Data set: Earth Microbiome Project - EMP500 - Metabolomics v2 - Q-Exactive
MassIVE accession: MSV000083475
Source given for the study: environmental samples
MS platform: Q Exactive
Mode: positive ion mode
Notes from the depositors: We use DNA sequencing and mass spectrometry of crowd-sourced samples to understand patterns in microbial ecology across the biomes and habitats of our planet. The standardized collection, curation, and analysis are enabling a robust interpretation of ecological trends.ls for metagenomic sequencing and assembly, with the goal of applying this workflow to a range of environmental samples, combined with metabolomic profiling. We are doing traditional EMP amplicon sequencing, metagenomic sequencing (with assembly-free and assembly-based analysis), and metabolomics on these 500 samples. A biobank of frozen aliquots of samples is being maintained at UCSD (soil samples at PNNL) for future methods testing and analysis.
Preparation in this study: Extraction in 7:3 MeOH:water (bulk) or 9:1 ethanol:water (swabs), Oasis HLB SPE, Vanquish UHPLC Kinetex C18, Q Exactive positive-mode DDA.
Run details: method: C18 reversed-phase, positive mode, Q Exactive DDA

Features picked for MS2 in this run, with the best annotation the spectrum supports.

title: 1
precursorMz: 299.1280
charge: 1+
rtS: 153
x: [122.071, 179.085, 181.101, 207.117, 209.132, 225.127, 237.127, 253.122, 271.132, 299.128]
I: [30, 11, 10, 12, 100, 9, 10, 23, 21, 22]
label: [null, "C14H11+", "C14H13+", "C16H15+ loss of C2H4O4", "C16H17+ loss of C2H2O4", "C16H17O+ loss of C2H2O3", "C17H17O+ loss of CH2O3", "C17H17O2+ loss of CH2O2", "C17H19O3+ loss of CO", "C18H19O4+ precursor"]
-> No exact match. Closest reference: Gibberellin A4&A7, C=C1CC23CC1CCC2C12C=CC(O)C(C)(C(=O)O1)C2C3C(=O)O ([M+H-H2O]+ 313.1434), shifted by -14.0157 (-CH2). Ion formula C18H19O4+. The formula is firmer than the structure.

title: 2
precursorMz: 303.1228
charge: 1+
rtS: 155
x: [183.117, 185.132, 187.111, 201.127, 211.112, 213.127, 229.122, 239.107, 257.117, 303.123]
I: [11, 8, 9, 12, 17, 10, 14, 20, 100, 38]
label: ["C14H15+", "C14H17+", "C13H15O+", "C14H17O+", "C15H15O+ loss of C2H4O4", "C15H17O+ loss of C2H2O4", "C15H17O2+ loss of C2H2O3", "C16H15O2+ loss of CH2O2 + H2O", "C16H17O3+ loss of CH2O2", "C17H19O5+ precursor"]
-> Composition C17H19O5+; not identified further.

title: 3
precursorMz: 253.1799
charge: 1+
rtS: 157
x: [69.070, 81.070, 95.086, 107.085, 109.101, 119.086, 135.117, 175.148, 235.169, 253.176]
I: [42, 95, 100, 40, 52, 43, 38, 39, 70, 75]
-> No confident match or formula.

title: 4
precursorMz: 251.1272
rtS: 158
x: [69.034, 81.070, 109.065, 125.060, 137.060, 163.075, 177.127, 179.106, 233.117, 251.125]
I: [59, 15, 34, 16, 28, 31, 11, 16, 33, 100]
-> No annotation.

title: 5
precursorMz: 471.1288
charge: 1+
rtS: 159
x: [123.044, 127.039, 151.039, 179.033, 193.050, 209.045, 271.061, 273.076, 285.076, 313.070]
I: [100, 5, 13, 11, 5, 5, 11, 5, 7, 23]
label: ["C7H7O2+", "C6H7O3+", "C8H7O3+", "C9H7O4+", "C10H9O4+", "C10H9O5+", null, "C15H13O5+", "C16H13O5+", "C17H13O6+"]
-> Ion C24H23O10+, likely [M+H]+ of C24H22O10; structure open.

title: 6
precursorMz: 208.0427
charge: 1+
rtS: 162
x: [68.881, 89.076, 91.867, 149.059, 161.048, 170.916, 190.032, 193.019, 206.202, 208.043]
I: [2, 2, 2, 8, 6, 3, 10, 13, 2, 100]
label: [null, null, null, "C9H9O2+ loss of CHNS", "C9H7NO2+•", null, "C10H8NOS+ loss of H2O", "C9H7NO2S+•", null, "C10H10NO2S+ precursor"]
-> Composition C10H10NO2S+; not identified further.

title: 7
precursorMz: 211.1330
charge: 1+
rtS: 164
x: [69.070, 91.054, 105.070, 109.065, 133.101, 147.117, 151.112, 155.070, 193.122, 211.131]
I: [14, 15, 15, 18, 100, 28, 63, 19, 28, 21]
label: ["C5H9+", "C7H7+", "C8H9+", "C7H9O+", null, "C11H15+ loss of CH2O2 + H2O", "C10H15O+ loss of C2H4O2", "C8H11O3+ loss of C4H8", "C12H17O2+ loss of H2O", "C12H19O3+ precursor"]
-> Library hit: Jasmonic acid; C12H18O3; [M+H]+; CCC=CCC1C(=O)CCC1CC(=O)O.

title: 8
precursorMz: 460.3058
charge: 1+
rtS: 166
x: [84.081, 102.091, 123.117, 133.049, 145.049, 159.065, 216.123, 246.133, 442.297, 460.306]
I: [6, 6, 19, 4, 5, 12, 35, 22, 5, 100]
label: ["C5H10N+", "C5H12NO+", "C9H15+", "C5H9O4+", "C6H9O4+", "C7H11O4+", "C10H18NO4+", "C11H20NO5+", "C27H40NO4+ loss of H2O", "C27H42NO5+ precursor"]
-> Tentative composition C27H42NO5+.

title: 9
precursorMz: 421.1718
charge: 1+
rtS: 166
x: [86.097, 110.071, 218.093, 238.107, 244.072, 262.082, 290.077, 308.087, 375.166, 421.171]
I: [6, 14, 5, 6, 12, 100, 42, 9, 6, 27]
label: ["C5H12N+", "C5H8N3+", "C11H12N3O2+", "C12H16NO4+", "C12H10N3O3+", "C12H12N3O4+", "C13H12N3O5+", "C13H14N3O6+", "C18H23N4O5+ loss of CH2O2", "C19H25N4O7+ precursor"]
-> Ion C19H25N4O7+, likely [M+H]+ of C19H24N4O7; structure open. Class: Carboxylic acids and derivatives.

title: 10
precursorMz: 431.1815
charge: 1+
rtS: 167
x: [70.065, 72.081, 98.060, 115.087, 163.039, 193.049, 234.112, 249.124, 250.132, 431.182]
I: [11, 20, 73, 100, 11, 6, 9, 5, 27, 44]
label: ["C4H8N+", "C4H10N+", "C5H8NO+", "C5H11N2O+", "C9H7O3+", "C10H9O4+", "C13H16NO3+", "C13H17N2O3+", "C13H18N2O3+•", "C22H27N2O7+ precursor"]
-> Tentative composition C22H27N2O7+.

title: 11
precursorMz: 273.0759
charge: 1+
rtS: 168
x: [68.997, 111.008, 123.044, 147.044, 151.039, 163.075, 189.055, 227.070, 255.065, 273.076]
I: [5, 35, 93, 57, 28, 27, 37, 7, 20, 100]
label: ["C3HO2+", "C5H3O3+", "C7H7O2+", "C9H7O2+", "C8H7O3+", null, "C11H9O3+ loss of C4H4O2", "C14H11O3+ loss of CH2O2", "C15H11O4+ loss of H2O", "C15H13O5+ precursor"]
-> Composition C15H13O5+; not identified further.

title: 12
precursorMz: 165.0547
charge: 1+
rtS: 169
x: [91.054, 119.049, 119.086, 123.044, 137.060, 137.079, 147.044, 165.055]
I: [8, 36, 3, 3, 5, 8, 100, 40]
label: ["C7H7+ loss of C2H2O3", "C8H7O+ loss of CH2O2", null, null, "C8H9O2+ loss of CO", null, "C9H7O2+ loss of H2O", "C9H9O3+ precursor"]
-> Composition C9H9O3+; not identified further.
